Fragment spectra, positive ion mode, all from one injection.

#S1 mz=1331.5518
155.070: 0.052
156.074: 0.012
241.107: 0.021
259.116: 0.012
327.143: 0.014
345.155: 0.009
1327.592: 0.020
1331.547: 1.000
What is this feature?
Not annotated. tR 846 s.

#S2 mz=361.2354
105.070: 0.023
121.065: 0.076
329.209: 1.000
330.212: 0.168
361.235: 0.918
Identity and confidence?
Ion formula C20H34NaO4+; adduct and structure open. Confidence 0.92. tR 868 s.
Possible structures for C20H34O4 [M+Na]+ (probability): CC=CCC(C)C(OC)C(C)C(O)CC1OC(=O)C(C)=CC1CC, p=0.13; CC=CCC(C)C(OC)C(C)C(CC1OC(=O)C=CC1CC)OC, p=0.03; other, p=0.84
Peak assignments: 121.065 C8H9O+; 329.209 C19H30NaO3+ (loss of CH4O); 361.235 precursor

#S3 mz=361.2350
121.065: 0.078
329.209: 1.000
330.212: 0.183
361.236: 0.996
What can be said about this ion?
Ion formula C20H34NaO4+; adduct and structure open. Confidence 0.92. tR 869 s.
Possible structures for C20H34O4 [M+Na]+ (probability): CC=CCC(C)C(OC)C(C)C(O)CC1OC(=O)C(C)=CC1CC, p=0.13; CC=CCC(C)C(OC)C(C)C(CC1OC(=O)C=CC1CC)OC, p=0.03; other, p=0.84
Peak assignments: 121.065 C8H9O+; 329.209 C19H30NaO3+ (loss of CH4O); 361.236 precursor

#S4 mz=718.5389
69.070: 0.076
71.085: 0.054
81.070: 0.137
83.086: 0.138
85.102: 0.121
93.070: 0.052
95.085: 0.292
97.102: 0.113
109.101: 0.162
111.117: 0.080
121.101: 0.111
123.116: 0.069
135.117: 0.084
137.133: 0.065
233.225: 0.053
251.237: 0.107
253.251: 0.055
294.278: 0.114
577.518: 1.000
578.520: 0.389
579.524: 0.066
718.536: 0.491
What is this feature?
PE 34:1, C39H76NO8P, [M+H]+; phosphatidylethanolamine by its class-specific fragments. tR 832 s.
Peak assignments: 69.070 C5H9+; 71.085 C5H11+; 81.070 C6H9+; 83.086 C6H11+; 85.102 C6H13+; 93.070 C7H9+; 95.085 C7H11+; 97.102 C7H13+; 109.101 C8H13+; 111.117 C8H15+; 121.101 C9H13+; 123.116 C9H15+; 135.117 C10H15+; 137.133 C10H17+; 233.225 C17H29+; 251.237 C17H31O+; 294.278 C19H36NO+; 577.518 C37H69O4+; 718.536 precursor

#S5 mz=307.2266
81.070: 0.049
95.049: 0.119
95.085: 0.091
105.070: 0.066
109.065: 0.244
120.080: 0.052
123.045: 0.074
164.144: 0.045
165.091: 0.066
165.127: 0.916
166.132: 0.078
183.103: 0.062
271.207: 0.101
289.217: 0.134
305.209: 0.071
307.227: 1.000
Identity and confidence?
Ion formula C19H31O3+; adduct and structure open. Confidence 0.99. tR 860 s.
Peak assignments: 81.070 C6H9+; 95.049 C6H7O+; 95.085 C7H11+; 105.070 C8H9+; 109.065 C7H9O+; 123.045 C7H7O2+; 165.091 C10H13O2+; 165.127 C11H17O+; 271.207 C19H27O+ (loss of 2 H2O); 289.217 C19H29O2+ (loss of H2O); 307.227 precursor

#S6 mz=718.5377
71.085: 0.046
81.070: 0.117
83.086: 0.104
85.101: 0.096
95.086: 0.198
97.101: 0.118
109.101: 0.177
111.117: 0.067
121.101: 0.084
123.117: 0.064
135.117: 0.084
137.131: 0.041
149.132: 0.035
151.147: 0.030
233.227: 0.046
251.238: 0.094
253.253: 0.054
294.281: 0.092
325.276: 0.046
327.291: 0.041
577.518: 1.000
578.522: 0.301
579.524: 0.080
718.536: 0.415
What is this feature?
Fragments are those of a phosphatidylethanolamine. Mass fits PE 34:1, C39H76NO8P, as [M+H]+. tR 849 s.
Peak assignments: 71.085 C5H11+; 81.070 C6H9+; 83.086 C6H11+; 85.101 C6H13+; 95.086 C7H11+; 97.101 C7H13+; 109.101 C8H13+; 111.117 C8H15+; 121.101 C9H13+; 123.117 C9H15+; 135.117 C10H15+; 233.227 C17H29+; 251.238 C17H31O+; 253.253 C17H33O+; 294.281 C19H36NO+; 327.291 C20H39O3+; 577.518 C37H69O4+; 718.536 precursor

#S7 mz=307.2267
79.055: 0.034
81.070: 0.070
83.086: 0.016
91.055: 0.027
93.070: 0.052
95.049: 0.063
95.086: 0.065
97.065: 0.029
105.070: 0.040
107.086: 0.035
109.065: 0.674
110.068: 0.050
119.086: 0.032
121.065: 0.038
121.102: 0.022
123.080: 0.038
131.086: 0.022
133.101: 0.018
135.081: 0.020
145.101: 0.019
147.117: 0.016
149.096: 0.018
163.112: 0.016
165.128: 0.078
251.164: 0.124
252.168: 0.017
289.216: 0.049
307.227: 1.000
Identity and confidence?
Ion formula C19H31O3+; adduct and structure open. Confidence 1.00. tR 869 s.
Peak assignments: 79.055 C6H7+; 81.070 C6H9+; 93.070 C7H9+; 95.049 C6H7O+; 95.086 C7H11+; 97.065 C6H9O+; 105.070 C8H9+; 107.086 C8H11+; 109.065 C7H9O+; 119.086 C9H11+; 121.065 C8H9O+; 123.080 C8H11O+; 165.128 C11H17O+; 251.164 C15H23O3+ (loss of C4H8); 289.216 C19H29O2+ (loss of H2O); 307.227 precursor

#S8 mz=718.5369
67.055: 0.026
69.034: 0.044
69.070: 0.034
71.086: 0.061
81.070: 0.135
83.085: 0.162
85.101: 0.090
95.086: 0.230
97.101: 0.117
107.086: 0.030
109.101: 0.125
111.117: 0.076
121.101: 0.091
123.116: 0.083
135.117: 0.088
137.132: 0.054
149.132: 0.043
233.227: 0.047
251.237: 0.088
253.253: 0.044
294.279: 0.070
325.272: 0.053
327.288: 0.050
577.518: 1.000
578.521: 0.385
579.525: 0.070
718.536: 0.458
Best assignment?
phosphatidylethanolamine; PE 34:1; C39H76NO8P; [M+H]+. Only the total of carbons and double bonds is known. tR 867 s.
Peak assignments: 69.034 C4H5O+; 71.086 C5H11+; 81.070 C6H9+; 83.085 C6H11+; 85.101 C6H13+; 95.086 C7H11+; 97.101 C7H13+; 109.101 C8H13+; 111.117 C8H15+; 121.101 C9H13+; 123.116 C9H15+; 135.117 C10H15+; 137.132 C10H17+; 149.132 C11H17+; 233.227 C17H29+; 251.237 C17H31O+; 253.253 C17H33O+; 294.279 C19H36NO+; 325.272 C20H37O3+; 327.288 C20H39O3+; 577.518 C37H69O4+; 718.536 precursor

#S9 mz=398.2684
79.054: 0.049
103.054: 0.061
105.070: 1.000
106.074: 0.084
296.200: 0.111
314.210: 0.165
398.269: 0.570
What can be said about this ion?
Best ion formula, uncertain: C25H36NO3+. Confidence 0.73. tR 871 s.
Peak assignments: 79.054 C6H7+; 103.054 C8H7+; 105.070 C8H9+; 296.200 C20H26NO+; 314.210 C20H28NO2+ (loss of C5H8O); 398.269 precursor

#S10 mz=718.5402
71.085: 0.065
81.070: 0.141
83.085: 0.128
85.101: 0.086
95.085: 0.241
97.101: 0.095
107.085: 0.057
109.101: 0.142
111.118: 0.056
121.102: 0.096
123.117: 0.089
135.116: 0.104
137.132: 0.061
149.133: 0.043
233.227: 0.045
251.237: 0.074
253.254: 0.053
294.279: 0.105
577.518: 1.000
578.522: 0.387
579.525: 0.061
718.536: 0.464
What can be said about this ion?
Level 3: PE 34:1 | C39H76NO8P | [M+H]+. Only the total of carbons and double bonds is known. tR 835 s.
Peak assignments: 71.085 C5H11+; 81.070 C6H9+; 83.085 C6H11+; 85.101 C6H13+; 95.085 C7H11+; 97.101 C7H13+; 107.085 C8H11+; 109.101 C8H13+; 111.118 C8H15+; 121.102 C9H13+; 123.117 C9H15+; 135.116 C10H15+; 137.132 C10H17+; 149.133 C11H17+; 233.227 C17H29+; 251.237 C17H31O+; 253.254 C17H33O+; 294.279 C19H36NO+; 577.518 C37H69O4+; 718.536 precursor

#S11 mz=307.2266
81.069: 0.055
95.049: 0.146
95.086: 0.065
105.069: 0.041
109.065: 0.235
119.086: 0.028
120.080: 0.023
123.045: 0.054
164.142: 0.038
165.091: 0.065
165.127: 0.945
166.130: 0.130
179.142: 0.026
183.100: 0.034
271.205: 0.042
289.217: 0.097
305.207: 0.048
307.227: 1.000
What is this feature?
Ion formula C19H31O3+; adduct and structure open. Confidence 0.99. tR 861 s.
Peak assignments: 81.069 C6H9+; 95.049 C6H7O+; 95.086 C7H11+; 105.069 C8H9+; 109.065 C7H9O+; 123.045 C7H7O2+; 165.091 C10H13O2+; 165.127 C11H17O+; 271.205 C19H27O+ (loss of 2 H2O); 289.217 C19H29O2+ (loss of H2O); 307.227 precursor

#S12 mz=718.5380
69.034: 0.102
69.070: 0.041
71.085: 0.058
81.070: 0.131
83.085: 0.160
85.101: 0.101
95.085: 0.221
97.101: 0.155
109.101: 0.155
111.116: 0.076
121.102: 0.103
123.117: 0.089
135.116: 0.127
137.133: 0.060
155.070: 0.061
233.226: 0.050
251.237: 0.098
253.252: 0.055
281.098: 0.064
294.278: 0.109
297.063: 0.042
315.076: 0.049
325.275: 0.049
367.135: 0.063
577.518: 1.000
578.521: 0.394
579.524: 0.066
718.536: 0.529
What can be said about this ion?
Fragments are those of a phosphatidylethanolamine. Mass fits PE 34:1, C39H76NO8P, as [M+H]+. tR 863 s.
Peak assignments: 69.034 C4H5O+; 69.070 C5H9+; 71.085 C5H11+; 81.070 C6H9+; 83.085 C6H11+; 85.101 C6H13+; 95.085 C7H11+; 97.101 C7H13+; 109.101 C8H13+; 111.116 C8H15+; 121.102 C9H13+; 123.117 C9H15+; 135.116 C10H15+; 137.133 C10H17+; 155.070 C8H11O3+; 233.226 C17H29+; 251.237 C17H31O+; 253.252 C17H33O+; 294.278 C19H36NO+; 325.275 C20H37O3+; 577.518 C37H69O4+; 718.536 precursor

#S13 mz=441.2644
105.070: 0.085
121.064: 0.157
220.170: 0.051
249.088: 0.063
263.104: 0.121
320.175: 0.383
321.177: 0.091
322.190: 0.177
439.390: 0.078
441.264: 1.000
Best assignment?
Unassigned. tR 844 s.

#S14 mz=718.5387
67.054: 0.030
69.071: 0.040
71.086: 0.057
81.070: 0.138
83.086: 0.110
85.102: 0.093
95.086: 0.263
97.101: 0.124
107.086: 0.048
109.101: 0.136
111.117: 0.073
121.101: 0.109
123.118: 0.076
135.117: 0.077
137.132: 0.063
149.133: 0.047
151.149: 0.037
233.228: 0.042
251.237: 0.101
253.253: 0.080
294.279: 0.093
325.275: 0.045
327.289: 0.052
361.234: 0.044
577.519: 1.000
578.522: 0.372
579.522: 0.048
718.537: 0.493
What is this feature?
PE 34:1, C39H76NO8P, [M+H]+; phosphatidylethanolamine by its class-specific fragments. tR 869 s.
Peak assignments: 71.086 C5H11+; 81.070 C6H9+; 83.086 C6H11+; 85.102 C6H13+; 95.086 C7H11+; 97.101 C7H13+; 107.086 C8H11+; 109.101 C8H13+; 111.117 C8H15+; 121.101 C9H13+; 123.118 C9H15+; 135.117 C10H15+; 137.132 C10H17+; 149.133 C11H17+; 251.237 C17H31O+; 253.253 C17H33O+; 294.279 C19H36NO+; 325.275 C20H37O3+; 327.289 C20H39O3+; 577.519 C37H69O4+; 718.537 precursor

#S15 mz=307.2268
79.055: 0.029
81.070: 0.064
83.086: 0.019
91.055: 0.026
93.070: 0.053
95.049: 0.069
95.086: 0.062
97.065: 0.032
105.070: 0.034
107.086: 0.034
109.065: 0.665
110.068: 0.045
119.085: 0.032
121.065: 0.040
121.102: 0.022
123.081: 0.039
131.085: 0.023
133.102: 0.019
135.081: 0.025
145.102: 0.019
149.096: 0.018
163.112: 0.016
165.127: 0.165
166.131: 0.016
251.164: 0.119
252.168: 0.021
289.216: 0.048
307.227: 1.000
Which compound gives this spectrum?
Ion formula C19H31O3+; adduct and structure open. Confidence 1.00. tR 868 s.
Peak assignments: 79.055 C6H7+; 81.070 C6H9+; 93.070 C7H9+; 95.049 C6H7O+; 95.086 C7H11+; 97.065 C6H9O+; 105.070 C8H9+; 107.086 C8H11+; 109.065 C7H9O+; 119.085 C9H11+; 121.065 C8H9O+; 123.081 C8H11O+; 165.127 C11H17O+; 251.164 C15H23O3+ (loss of C4H8); 289.216 C19H29O2+ (loss of H2O); 307.227 precursor

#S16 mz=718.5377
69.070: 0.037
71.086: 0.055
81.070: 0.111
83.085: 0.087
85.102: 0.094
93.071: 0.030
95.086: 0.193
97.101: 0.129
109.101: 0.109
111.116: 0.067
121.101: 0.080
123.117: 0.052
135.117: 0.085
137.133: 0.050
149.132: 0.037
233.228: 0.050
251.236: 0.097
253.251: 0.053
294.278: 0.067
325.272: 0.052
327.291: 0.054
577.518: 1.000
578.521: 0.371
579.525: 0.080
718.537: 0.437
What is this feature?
phosphatidylethanolamine; PE 34:1; C39H76NO8P; [M+H]+. Only the total of carbons and double bonds is known. tR 848 s.
Peak assignments: 71.086 C5H11+; 81.070 C6H9+; 83.085 C6H11+; 85.102 C6H13+; 95.086 C7H11+; 97.101 C7H13+; 109.101 C8H13+; 111.116 C8H15+; 121.101 C9H13+; 123.117 C9H15+; 135.117 C10H15+; 137.133 C10H17+; 233.228 C17H29+; 251.236 C17H31O+; 253.251 C17H33O+; 294.278 C19H36NO+; 325.272 C20H37O3+; 327.291 C20H39O3+; 577.518 C37H69O4+; 718.537 precursor

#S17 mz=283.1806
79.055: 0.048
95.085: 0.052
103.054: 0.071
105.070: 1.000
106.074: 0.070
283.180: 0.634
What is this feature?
Ion formula C18H23N2O+; adduct and structure open. Confidence 0.99. tR 840 s.
Peak assignments: 79.055 C6H7+; 95.085 C7H11+; 103.054 C8H7+; 105.070 C8H9+; 283.180 precursor

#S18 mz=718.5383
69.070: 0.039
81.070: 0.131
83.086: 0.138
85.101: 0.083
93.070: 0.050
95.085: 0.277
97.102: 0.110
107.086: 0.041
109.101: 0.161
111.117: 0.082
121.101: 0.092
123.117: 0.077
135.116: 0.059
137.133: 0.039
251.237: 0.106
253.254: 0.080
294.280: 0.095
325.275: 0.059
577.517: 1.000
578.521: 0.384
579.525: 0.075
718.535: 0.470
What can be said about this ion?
phosphatidylethanolamine; PE 34:1; C39H76NO8P; [M+H]+. tR 834 s.
Peak assignments: 81.070 C6H9+; 83.086 C6H11+; 85.101 C6H13+; 93.070 C7H9+; 95.085 C7H11+; 97.102 C7H13+; 107.086 C8H11+; 109.101 C8H13+; 111.117 C8H15+; 121.101 C9H13+; 123.117 C9H15+; 135.116 C10H15+; 251.237 C17H31O+; 253.254 C17H33O+; 294.280 C19H36NO+; 325.275 C20H37O3+; 577.517 C37H69O4+; 718.535 precursor

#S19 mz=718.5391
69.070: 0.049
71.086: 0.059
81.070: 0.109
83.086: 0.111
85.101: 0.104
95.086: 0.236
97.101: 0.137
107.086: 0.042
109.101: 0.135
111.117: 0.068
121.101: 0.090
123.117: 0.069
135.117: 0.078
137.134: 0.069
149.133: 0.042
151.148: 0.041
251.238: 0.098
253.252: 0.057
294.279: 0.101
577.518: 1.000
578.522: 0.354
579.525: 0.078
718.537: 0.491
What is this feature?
phosphatidylethanolamine; PE 34:1; C39H76NO8P; [M+H]+. tR 850 s.
Peak assignments: 69.070 C5H9+; 71.086 C5H11+; 81.070 C6H9+; 83.086 C6H11+; 85.101 C6H13+; 95.086 C7H11+; 97.101 C7H13+; 107.086 C8H11+; 109.101 C8H13+; 111.117 C8H15+; 121.101 C9H13+; 123.117 C9H15+; 135.117 C10H15+; 149.133 C11H17+; 151.148 C11H19+; 251.238 C17H31O+; 253.252 C17H33O+; 294.279 C19H36NO+; 577.518 C37H69O4+; 718.537 precursor

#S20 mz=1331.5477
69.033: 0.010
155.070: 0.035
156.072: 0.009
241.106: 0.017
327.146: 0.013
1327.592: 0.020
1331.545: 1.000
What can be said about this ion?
Unknown. tR 844 s.

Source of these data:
Species: Pseudoalteromonas
Acquired on: impact II
Sample: extract: dried (lyophilized) material; material: bacterial culture from coral isolate
Keywords: microbeMAAST, Burkholderia, Virbrio
MassIVE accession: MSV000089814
